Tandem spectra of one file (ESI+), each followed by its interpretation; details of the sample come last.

{"Title": "F1", "PrecursorMz": 310.2015, "Z": "1+", "data": [[81.0701,36],[93.0700,110,"C7H9+"],[97.0649,34],[101.0598,1000,"C5H9O2+"],[105.0700,61,"C8H9+"],[107.0856,181,"C8H11+"],[109.0648,72,"C7H9O+"],[119.0856,55,"C9H11+"],[121.1012,31],[123.0804,39],[147.1169,416,"C11H15+"],[165.1275,704,"C11H17O+"],[182.1541,166,"C11H20NO+"],[264.1960,181,"C16H26NO2+ (CH2O2 lost)"],[292.1909,532,"C17H26NO3+ (H2O lost)"],[293.1386,33],[293.1967,28],[310.2011,85,"C17H28NO4+ (precursor)"]]}
Call: The ion is C17H28NO4+. Estimated probability 1.00. Eluted at 371 s.

{"Title": "F2", "PrecursorMz": 456.2231, "Z": "1+", "data": [[107.0856,359,"C8H11+"],[198.1490,636,"C11H20NO2+"],[199.1521,385],[329.1382,420,"C19H21O5+"],[329.1753,357,"C20H25O4+"],[339.1594,379,"C21H23O4+"],[343.1548,369,"C20H23O5+"],[357.1325,432,"C20H21O6+ (C2H13NO3 lost)"],[357.1703,707,"C21H25O5+ (CH9NO4 lost)"],[375.1435,688,"C20H23O7+ (C2H11NO2 lost)"],[375.1815,662,"C21H27O6+ (CH7NO3 lost)"],[385.1648,532,"C22H25O6+ (H9NO3 lost)"],[393.1539,480,"C20H25O8+ (C2H9NO lost)"],[403.1362,553],[403.1762,1000,"C22H27O7+ (2 H2O + NH3 lost)"],[421.1472,864],[421.1877,984],[439.1479,438]]}
Call: The ion is C22H34NO9+. Estimated probability 0.98. Eluted at 350 s.

{"Title": "F3", "PrecursorMz": 202.1438, "Z": "1+", "data": [[79.0544,79,"C6H7+"],[81.0700,32],[83.0856,116,"C6H11+"],[93.0699,49,"C7H9+"],[97.1012,371,"C7H13+"],[107.0855,326,"C8H11+ (C2H9NO3 lost)"],[109.1012,24],[111.0804,20],[124.1121,99,"C8H14N+ (C2H6O3 lost)"],[125.0961,538,"C8H13O+ (C2H7NO2 lost)"],[135.0804,250,"C9H11O+ (CH9NO2 lost)"],[142.1227,157,"C8H16NO+ (C2H4O2 lost)"],[152.1070,124,"C9H14NO+ (CH6O2 lost)"],[153.0910,210,"C9H13O2+ (CH7NO lost)"],[157.1224,26],[170.1176,1000,"C9H16NO2+ (CH4O lost)"],[171.1015,39]]}
Call: The ion is C10H20NO3+. Estimated probability 1.00. Eluted at 338 s.

{"Title": "F4", "PrecursorMz": 196.1334, "Z": "1+", "data": [[95.0856,23],[105.0699,25],[107.0856,26],[122.0966,27],[150.0914,103,"C9H12NO+ (C2H6O lost)"],[150.1276,30],[152.1071,22],[178.1228,1000,"C11H16NO+ (H2O lost)"],[196.1333,800,"C11H18NO2+ (precursor)"]]}
Call: The ion is C11H18NO2+. Estimated probability 1.00. Eluted at 378 s.

{"Title": "F5", "PrecursorMz": 812.5220, "Z": "1+", "data": [[81.0701,48,"C6H9+"],[87.0442,225,"C4H7O2+"],[89.0599,1000,"C4H9O2+"],[99.0806,154,"C6H11O+"],[107.0703,30],[113.0961,35],[117.0910,22],[131.0704,55,"C6H11O3+"],[133.0861,683,"C6H13O3+"],[143.1068,55,"C8H15O2+"],[175.0969,40],[177.1124,187,"C8H17O4+"],[187.1328,36],[221.1388,30],[283.1746,30],[327.2019,22],[371.2275,21],[795.4975,30]]}
Call: Likely formula C36H74O18 ([M+NH4]+, ion C36H78NO18+). Estimated probability 0.91. Eluted at 358 s.
Possible structures for C36H74O18 [M+NH4]+ (probability): CCC(COCCOCCOCCOCCOCCO)(COCCOCCOCCOCCOCCO)COCCOCCOCCOCCOCCO, p=0.30; CCC(COCCOCCOCCOCCO)(COCCOCCOCCOCCO)COCCOCCOCCOCCOCCOCCOCCO (in silico), p=0.05; CCC(CO)(COCCOCCOCCOCCOCCOCCOCCO)COCCOCCOCCOCCOCCOCCOCCOCCO (in silico), p=0.04; none of these, p=0.61

{"Title": "F6", "PrecursorMz": 224.1648, "Z": "1+", "data": [[81.0701,27],[89.0598,39],[93.0699,39],[105.0700,28],[107.0856,65,"C8H11+"],[109.0649,37],[119.0856,30],[147.1169,172,"C11H15+ (C2H7NO2 lost)"],[165.1275,135,"C11H17O+ (C2H5NO lost)"],[182.1541,1000,"C11H20NO+ (C2H2O lost)"],[224.1644,400,"C13H22NO2+ (precursor)"]]}
Call: The ion is C13H22NO2+. Estimated probability 0.99. Eluted at 347 s.

{"Title": "F7", "PrecursorMz": 613.4177, "Z": "1+", "data": [[96.0809,191,"C6H10N+"],[100.1122,211,"C6H14N+"],[114.0915,1000,"C6H12NO+"],[128.0708,110,"C6H10NO2+"],[129.0911,258,"C7H13O2+"],[182.1542,175,"C11H20NO+"],[206.1176,175,"C12H16NO2+"],[209.1651,239,"C12H21N2O+"],[210.1490,882,"C12H20NO2+"],[224.1285,252,"C12H18NO3+"],[228.1600,159,"C12H22NO3+"],[256.1551,199,"C13H22NO4+"],[337.2122,206,"C18H29N2O4+"],[358.2701,235,"C18H36N3O4+"],[372.2859,240,"C19H38N3O4+"],[482.3232,205,"C25H44N3O6+"],[595.4069,148,"C31H55N4O7+ (H2O lost)"],[613.4182,873,"C31H57N4O8+ (precursor)"]]}
Call: Likely formula C31H56N4O8 ([M+H]+, ion C31H57N4O8+). Estimated probability 0.96. Eluted at 366 s.

{"Title": "F8", "PrecursorMz": 288.1808, "Z": "1+", "data": [[89.0598,87,"C4H9O2+"],[96.0808,293,"C6H10N+"],[111.0441,108,"C6H7O2+"],[114.0914,1000,"C6H12NO+"],[115.0754,50,"C6H11O2+"],[121.0648,193,"C8H9O+"],[129.0911,208,"C7H13O2+"],[133.0860,39],[146.1176,119,"C7H16NO2+"],[165.0911,81],[178.1227,71,"C11H16NO+"],[180.1384,41,"C11H18NO+"],[206.1177,249,"C12H16NO2+ (C2H10O3 lost)"],[224.1283,424,"C12H18NO3+ (C2H8O2 lost)"],[228.1597,192,"C12H22NO3+ (C2H4O2 lost)"],[256.1545,399,"C13H22NO4+ (CH4O lost)"],[271.1542,76,"C14H23O5+ (NH3 lost)"],[288.1812,133,"C14H26NO5+ (precursor)"]]}
Call: The ion is C14H26NO5+. Estimated probability 1.00. Eluted at 376 s.

{"Title": "F9", "PrecursorMz": 426.2123, "Z": "1+", "data": [[96.0809,580],[99.0442,447,"C5H7O2+"],[114.0915,487],[224.1287,312,"C12H18NO3+"],[256.1550,431,"C13H22NO4+"],[299.1644,278,"C19H23O3+"],[327.1596,439,"C20H23O4+ (CH9NO4 lost)"],[345.1329,261,"C19H21O6+ (C2H11NO2 lost)"],[345.1703,662,"C20H25O5+ (CH7NO3 lost)"],[355.1544,260,"C21H23O5+ (H9NO3 lost)"],[363.1436,280,"C19H23O7+ (C2H9NO lost)"],[363.1808,383,"C20H27O6+ (CH5NO2 lost)"],[373.1649,668,"C21H25O6+ (2 H2O + NH3 lost)"],[391.1370,406],[391.1757,1000,"C21H27O7+ (H2O + NH3 lost)"],[408.2338,750],[409.1478,319],[409.1869,469,"C21H29O8+ (NH3 lost)"]]}
Call: The ion is C21H32NO8+. Estimated probability 0.99. Eluted at 369 s.

{"Title": "F10", "PrecursorMz": 315.2282, "Z": "1+", "data": [[85.0649,39],[88.1122,101,"C5H14N+"],[100.0757,1000,"C5H10NO+"],[101.0597,55,"C5H9O2+"],[111.0441,21],[118.0862,22],[170.1175,27],[170.1540,520,"C10H20NO+"],[192.1019,45],[197.1650,29],[198.1489,947,"C11H20NO2+"],[200.1281,39],[210.1126,23],[228.1232,64,"C11H18NO4+ (C5H13N lost)"],[315.2282,273,"C16H31N2O4+ (precursor)"]]}
Call: Likely formula C16H30N2O4 ([M+H]+, ion C16H31N2O4+). Estimated probability 0.98. Eluted at 342 s.
Possible structures for C16H30N2O4 [M+H]+ (probability): CCCCCNC(=O)CCCCC(=O)NCCCCC(=O)O (in silico), p=0.11; none of these, p=0.89

{"Title": "F11", "PrecursorMz": 198.1489, "Z": "1+", "data": [[79.0545,78,"C6H7+"],[81.0701,91,"C6H9+"],[85.0650,72,"C5H9O+"],[88.1122,90,"C5H14N+"],[93.0700,152,"C7H9+"],[95.0856,92,"C7H11+"],[97.0649,130,"C6H9O+"],[100.0758,88,"C5H10NO+ (C6H10O lost)"],[107.0856,173,"C8H11+ (C3H9NO2 lost)"],[109.1013,59,"C8H13+ (C3H7NO2 lost)"],[111.0806,58,"C7H11O+ (C4H9NO lost)"],[111.1170,68,"C8H15+ (C3H5NO2 lost)"],[135.1169,490,"C10H15+ (CH5NO2 lost)"],[152.1436,463,"C10H18N+ (CH2O2 lost)"],[153.1276,210,"C10H17O+ (CH3NO lost)"],[170.1541,1000,"C10H20NO+ (CO lost)"],[180.1384,163,"C11H18NO+ (H2O lost)"],[198.1489,783,"C11H20NO2+ (precursor)"]]}
Call: The ion is C11H20NO2+. Estimated probability 1.00. Eluted at 352 s.

{"Title": "F12", "PrecursorMz": 370.1865, "Z": "1+", "data": [[229.1226,202,"C15H17O2+"],[243.1381,220,"C16H19O2+"],[247.1331,138,"C15H19O3+"],[257.1173,160,"C16H17O3+"],[261.1488,177,"C16H21O3+"],[271.1333,262,"C17H19O3+ (CH9NO4 lost)"],[275.1281,202,"C16H19O4+ (C2H9NO3 lost)"],[289.1439,510,"C17H21O4+ (CH7NO3 lost)"],[293.1386,199,"C16H21O5+ (C2H7NO2 lost)"],[307.1543,535,"C17H23O5+ (CH5NO2 lost)"],[317.1385,539,"C18H21O5+ (2 H2O + NH3 lost)"],[317.1753,294],[321.1338,154,"C17H21O6+ (CH7NO lost)"],[335.1129,174],[335.1492,1000,"C18H23O6+ (H2O + NH3 lost)"],[335.1861,271],[353.1223,140],[353.1598,738,"C18H25O7+ (NH3 lost)"]]}
Call: Likely formula C18H24O7 ([M+NH4]+, ion C18H28NO7+). Estimated probability 0.98. Eluted at 361 s.

{"Title": "F13", "PrecursorMz": 400.1968, "Z": "1+", "data": [[259.1331,244,"C16H19O3+"],[273.1486,288,"C17H21O3+"],[287.1279,254,"C17H19O4+"],[291.1592,224,"C17H23O4+"],[301.1438,435,"C18H21O4+ (CH9NO4 lost)"],[301.1799,334],[305.1386,297,"C17H21O5+ (C2H9NO3 lost)"],[319.1541,715,"C18H23O5+ (CH7NO3 lost)"],[319.1911,534],[329.1750,324],[333.1337,220,"C18H21O6+ (CH9NO2 lost)"],[337.1648,417,"C18H25O6+ (CH5NO2 lost)"],[347.1489,615,"C19H23O6+ (2 H2O + NH3 lost)"],[347.1862,580],[351.1443,233,"C18H23O7+ (CH7NO lost)"],[365.1593,1000,"C19H25O7+ (H2O + NH3 lost)"],[365.1974,531],[383.1699,457,"C19H27O8+ (NH3 lost)"]]}
Call: Likely formula C19H26O8 ([M+NH4]+, ion C19H30NO8+). Estimated probability 0.98. Eluted at 367 s.

{"Title": "F14", "PrecursorMz": 382.1860, "Z": "1+", "data": [[241.1224,158,"C16H17O2+"],[255.1382,248,"C17H19O2+"],[257.1541,149,"C17H21O2+"],[273.1489,209,"C17H21O3+"],[283.1331,272,"C18H19O3+ (CH9NO4 lost)"],[287.1281,160,"C17H19O4+ (C2H9NO3 lost)"],[301.1439,561,"C18H21O4+ (CH7NO3 lost)"],[305.1390,154,"C17H21O5+ (C2H7NO2 lost)"],[319.1180,155,"C17H19O6+ (C2H9NO lost)"],[319.1545,404,"C18H23O5+ (CH5NO2 lost)"],[329.1386,469,"C19H21O5+ (2 H2O + NH3 lost)"],[329.1754,262],[347.1120,195],[347.1494,1000,"C19H23O6+ (H2O + NH3 lost)"],[347.1865,256],[365.1222,221],[365.1602,904,"C19H25O7+ (NH3 lost)"],[382.1877,261,"C19H28NO7+ (precursor)"]]}
Call: Likely formula C19H24O7 ([M+NH4]+, ion C19H28NO7+). Estimated probability 0.98. Eluted at 336 s.

{"Title": "F15", "PrecursorMz": 228.1597, "Z": "1+", "data": [[86.0966,107,"C5H12N+"],[100.0758,121,"C5H10NO+"],[100.1121,109,"C6H14N+"],[101.1154,94],[111.0441,134,"C6H7O2+"],[115.0755,28],[128.0707,205,"C6H10NO2+"],[129.0547,29],[143.0704,27],[161.0811,21],[168.1384,385,"C10H18NO+ (C2H4O2 lost)"],[175.1119,25],[178.1228,40,"C11H16NO+ (CH6O2 lost)"],[193.1225,30],[196.1333,1000,"C11H18NO2+ (CH4O lost)"],[210.1688,56],[228.1595,106,"C12H22NO3+ (precursor)"]]}
Call: The ion is C12H22NO3+. Estimated probability 1.00. Eluted at 369 s.

{"Title": "F16", "PrecursorMz": 186.1490, "Z": "1+", "data": [[81.0701,143,"C6H9+"],[88.0759,80,"C4H10NO+ (C6H10O lost)"],[88.1122,147,"C5H14N+ (C5H6O2 lost)"],[91.0543,204,"C7H7+ (C3H13NO2 lost)"],[93.0700,343,"C7H9+ (C3H11NO2 lost)"],[95.0856,655,"C7H11+ (C3H9NO2 lost)"],[98.0964,63,"C6H12N+ (C4H8O2 lost)"],[107.0856,53,"C8H11+ (C2H9NO2 lost)"],[109.1013,667,"C8H13+ (C2H7NO2 lost)"],[116.1072,120,"C6H14NO+ (C4H6O lost)"],[119.0857,405,"C9H11+ (CH9NO2 lost)"],[126.0553,48],[133.1013,108,"C10H13+ (2 H2O + NH3 lost)"],[134.0965,118,"C9H12N+ (CH8O2 lost)"],[136.1121,70,"C9H14N+ (CH6O2 lost)"],[137.0962,764,"C9H13O+ (CH7NO lost)"],[154.1227,244,"C9H16NO+ (CH4O lost)"],[186.1490,1000,"C10H20NO2+ (precursor)"]]}
Call: The ion is C10H20NO2+. Estimated probability 1.00. Eluted at 357 s.

{"Title": "F17", "PrecursorMz": 202.1439, "Z": "1+", "data": [[87.0442,33],[88.1122,50,"C5H14N+"],[100.0394,276,"C4H6NO2+"],[115.0391,233,"C5H7O3+ (C5H13N lost)"],[170.1177,1000,"C9H16NO2+ (CH4O lost)"],[184.1333,60,"C10H18NO2+ (H2O lost)"]]}
Call: Likely formula C10H19NO3 ([M+H]+, ion C10H20NO3+). Likely class: Fatty Acyls. Estimated probability 0.99. Eluted at 374 s.
Possible structures for C10H19NO3 [M+H]+ (probability): methyl 4-(3-methylbutylamino)-4-oxobutanoate, COC(=O)CCC(=O)NCCC(C)C, p=0.14; methyl 4-oxo-4-(pentylamino)butanoate, CCCCCNC(=O)CCC(=O)OC, p=0.12; none of these, p=0.74

{"Title": "F18", "PrecursorMz": 387.2494, "Z": "1+", "data": [[96.0809,332,"C6H10N+"],[100.0758,1000,"C5H10NO+"],[114.0915,597,"C6H12NO+"],[115.0755,349,"C6H11O2+"],[129.0911,302,"C7H13O2+"],[146.1177,65,"C7H16NO2+"],[164.1071,157,"C10H14NO+"],[166.1230,53,"C10H16NO+"],[178.1227,90,"C11H16NO+"],[192.1020,531,"C11H14NO2+"],[206.1177,291,"C12H16NO2+"],[210.1127,263,"C11H16NO3+"],[214.1446,75,"C11H20NO3+"],[224.1284,443,"C12H18NO3+"],[228.1598,135,"C12H22NO3+"],[242.1390,481,"C12H20NO4+"],[256.1547,487,"C13H22NO4+"],[387.2495,576,"C19H35N2O6+ (precursor)"]]}
Call: Likely formula C19H34N2O6 ([M+H]+, ion C19H35N2O6+). Estimated probability 0.99. Eluted at 363 s.

{"Title": "F19", "PrecursorMz": 228.1597, "Z": "1+", "data": [[100.1121,76,"C6H14N+"],[101.1154,44],[126.0914,27],[182.1541,597,"C11H20NO+ (CH2O2 lost)"],[210.1490,1000,"C12H20NO2+ (H2O lost)"],[228.1590,208,"C12H22NO3+ (precursor)"]]}
Call: The ion is C12H22NO3+. Estimated probability 1.00. Eluted at 344 s.

{"Title": "F20", "PrecursorMz": 216.1597, "Z": "1+", "data": [[85.0649,46,"C5H9O+"],[111.0441,64,"C6H7O2+"],[115.0754,38],[121.1013,25],[129.0547,38],[138.1277,23],[143.0704,24],[156.1384,874,"C9H18NO+ (C2H4O2 lost)"],[163.1119,23],[166.1226,21],[170.1540,98,"C10H20NO+ (CH2O2 lost)"],[181.1224,55,"C11H17O2+ (H2O + NH3 lost)"],[184.1333,1000,"C10H18NO2+ (CH4O lost)"],[198.1489,86,"C11H20NO2+ (H2O lost)"]]}
Call: Likely formula C11H21NO3 ([M+H]+, ion C11H22NO3+). Likely class: Fatty Acyls. Estimated probability 0.99. Eluted at 365 s.

{"Title": "F21", "PrecursorMz": 441.3440, "Z": "1+", "data": [[100.1121,228,"C6H14N+"],[128.0707,150,"C6H10NO2+"],[170.1540,475,"C10H20NO+"],[182.1541,236,"C11H20NO+"],[198.1489,991,"C11H20NO2+"],[209.1650,203,"C12H21N2O+"],[210.1490,1000,"C12H20NO2+"],[227.1756,163,"C12H23N2O2+"],[228.1597,124,"C12H22NO3+"],[244.2021,279,"C12H26N3O2+"],[297.2539,215,"C17H33N2O2+"],[314.2804,216,"C17H36N3O2+"],[336.2283,112],[337.2124,204],[354.2390,142,"C18H32N3O4+ (C5H13N lost)"],[423.3332,108,"C23H43N4O3+ (H2O lost)"],[424.3173,385,"C23H42N3O4+ (NH3 lost)"],[441.3438,625,"C23H45N4O4+ (precursor)"]]}
Call: Likely formula C23H44N4O4 ([M+H]+, ion C23H45N4O4+). Estimated probability 0.98. Eluted at 353 s.

{"Title": "F22", "PrecursorMz": 768.4958, "Z": "1+", "data": [[81.0701,87,"C6H9+"],[87.0442,215,"C4H7O2+"],[89.0598,1000,"C4H9O2+"],[99.0805,175,"C6H11O+"],[107.0704,21],[113.0962,37],[131.0704,55,"C6H11O3+"],[133.0860,720,"C6H13O3+"],[143.1068,98,"C8H15O2+"],[175.0966,32],[177.1123,201,"C8H17O4+"],[187.1331,78,"C10H19O3+"],[195.1229,22],[221.1387,32],[231.1593,35],[239.1493,25],[283.1758,29],[751.4706,37]]}
Call: Likely formula C34H70O17 ([M+NH4]+, ion C34H74NO17+). Estimated probability 0.92. Eluted at 354 s.
Possible structures for C34H70O17 [M+NH4]+ (probability): CCC(CO)(COCCOCCOCCOCCOCCOCCOCCO)COCCOCCOCCOCCOCCOCCOCCO (in silico), p=0.07; CCC(COCCOCCOCCOCCO)(COCCOCCOCCOCCOCCO)COCCOCCOCCOCCOCCO (in silico), p=0.04; none of these, p=0.89

{"Title": "F23", "PrecursorMz": 508.3270, "Z": "1+", "data": [[81.0337,15],[81.0701,21],[91.0542,15],[93.0700,38,"C7H9+"],[95.0492,13],[95.0856,14],[105.0701,14],[109.0649,20],[110.0965,615,"C7H12N+"],[135.0806,13],[150.1279,16],[416.3164,48,"C26H42NO3+ (C2H4O4 lost)"],[434.3269,114,"C26H44NO4+ (C2H2O3 lost)"],[454.2953,20],[472.3062,158,"C28H42NO5+ (2 H2O lost)"],[473.1712,13],[490.3169,534,"C28H44NO6+ (H2O lost)"],[508.3273,1000,"C28H46NO7+ (precursor)"]]}
Call: The ion is C28H46NO7+. Estimated probability 1.00. Eluted at 371 s.

{"Title": "F24", "PrecursorMz": 442.2074, "Z": "1+", "data": [[100.1121,342],[297.1489,279,"C19H21O3+"],[301.1437,328,"C18H21O4+"],[315.1595,360,"C19H23O4+"],[324.2650,465],[329.1387,337,"C19H21O5+"],[342.2756,807],[343.1544,599,"C20H23O5+ (CH9NO4 lost)"],[347.1495,328,"C19H23O6+ (C2H9NO3 lost)"],[361.1275,351,"C19H21O7+ (C2H11NO2 lost)"],[361.1652,794,"C20H25O6+ (CH7NO3 lost)"],[371.1489,403,"C21H23O6+ (H9NO3 lost)"],[379.1381,323,"C19H23O8+ (C2H9NO lost)"],[379.1761,391,"C20H27O7+ (CH5NO2 lost)"],[389.1597,826,"C21H25O7+ (2 H2O + NH3 lost)"],[407.1316,446],[407.1709,1000,"C21H27O8+ (H2O + NH3 lost)"],[425.1872,469]]}
Call: The ion is C21H32NO9+. Estimated probability 0.99. Eluted at 340 s.

{"Title": "F25", "PrecursorMz": 172.1333, "Z": "1+", "data": [[81.0700,54,"C6H9+ (C3H9NO2 lost)"],[83.0856,49,"C6H11+ (C3H7NO2 lost)"],[85.0649,25],[91.0542,32],[93.0699,28],[95.0855,72,"C7H11+ (C2H7NO2 lost)"],[109.1012,1000,"C8H13+ (CH5NO2 lost)"],[111.0803,40],[119.0855,82,"C9H11+ (2 H2O + NH3 lost)"],[137.0961,60,"C9H13O+ (H2O + NH3 lost)"],[155.1066,186,"C9H15O2+ (NH3 lost)"],[172.1332,28,"C9H18NO2+ (precursor)"]]}
Call: Likely formula C9H14O2 ([M+NH4]+, ion C9H18NO2+). Estimated probability 0.83. Eluted at 351 s.

{"Title": "F26", "PrecursorMz": 192.1384, "Z": "1+", "data": [[91.0542,22],[100.0757,62,"C5H10NO+ (C7H8 lost)"],[109.0649,32],[119.0493,1000,"C8H7O+ (C4H11N lost)"],[150.0914,28],[192.1384,874,"C12H18NO+ (precursor)"]]}
Call: The ion is C12H18NO+. Estimated probability 1.00. Eluted at 340 s.

{"Title": "F27", "PrecursorMz": 171.1492, "Z": "1+", "data": [[83.0856,135,"C6H11+ (C3H8N2O lost)"],[89.0710,789,"C3H9N2O+ (C6H10 lost)"],[171.1492,1000,"C9H19N2O+ (precursor)"]]}
Call: Likely formula C9H18N2O ([M+H]+, ion C9H19N2O+). Estimated probability 0.94. Eluted at 337 s.
Possible structures for C9H18N2O [M+H]+ (probability): 2-amino-N-cyclohexylpropanamide, CC(N)C(=O)NC1CCCCC1, p=0.08; 2-(methylamino)-N-(1-methylcyclopentyl)acetamide, CNCC(=O)NC1(C)CCCC1, p=0.04; 1-Cyclohexyl-3-ethylurea, CCNC(=O)NC1CCCCC1, p=0.04; none of these, p=0.84

{"Title": "F28", "PrecursorMz": 253.1436, "Z": "1+", "data": [[85.0649,283,"C5H9O+"],[93.0700,101,"C7H9+"],[97.0649,172,"C6H9O+"],[107.0856,203,"C8H11+"],[111.0805,114,"C7H11O+"],[123.0805,166,"C8H11O+"],[126.0676,159],[147.1170,100,"C11H15+"],[151.0755,175,"C9H11O2+"],[151.1118,99,"C10H15O+"],[175.1119,119,"C12H15O+ (C2H6O3 lost)"],[189.1275,198,"C13H17O+ (CH2O2 + H2O lost)"],[193.1224,188,"C12H17O2+ (C2H4O2 lost)"],[205.1225,145,"C13H17O2+ (CH4O2 lost)"],[207.1381,509,"C13H19O2+ (CH2O2 lost)"],[217.1226,338,"C14H17O2+ (2 H2O lost)"],[235.1331,1000,"C14H19O3+ (H2O lost)"],[253.1433,455,"C14H21O4+ (precursor)"]]}
Call: Likely formula C14H20O4 ([M+H]+, ion C14H21O4+). Estimated probability 0.87. Eluted at 368 s.

{"Title": "F29", "PrecursorMz": 329.2437, "Z": "1+", "data": [[85.0649,32],[88.1122,103,"C5H14N+"],[96.0808,33],[111.0441,22],[114.0915,1000,"C6H12NO+"],[132.1021,28],[170.1541,512,"C10H20NO+"],[197.1651,47,"C11H21N2O+"],[198.1490,976,"C11H20NO2+"],[214.1439,47,"C11H20NO3+"],[224.1283,32],[242.1389,93,"C12H20NO4+ (C5H13N lost)"],[311.2331,24],[329.2438,316,"C17H33N2O4+ (precursor)"]]}
Call: Likely formula C17H32N2O4 ([M+H]+, ion C17H33N2O4+). Estimated probability 1.00. Eluted at 371 s.
Possible structures for C17H32N2O4 [M+H]+ (probability): CCCCCNC(=O)CCCCC(=O)NCCCCCC(=O)O (in silico), p=0.21; none of these, p=0.79

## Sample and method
Source given for the study: environmental samples
Acquired on: Q Exactive
Study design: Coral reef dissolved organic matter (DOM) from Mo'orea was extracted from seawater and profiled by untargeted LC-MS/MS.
Sample metadata: material: seawater DOM (PPL extract); setting: coral reef, Mo'orea; method: Q Exactive LC-MS/MS, PPL extract
Title: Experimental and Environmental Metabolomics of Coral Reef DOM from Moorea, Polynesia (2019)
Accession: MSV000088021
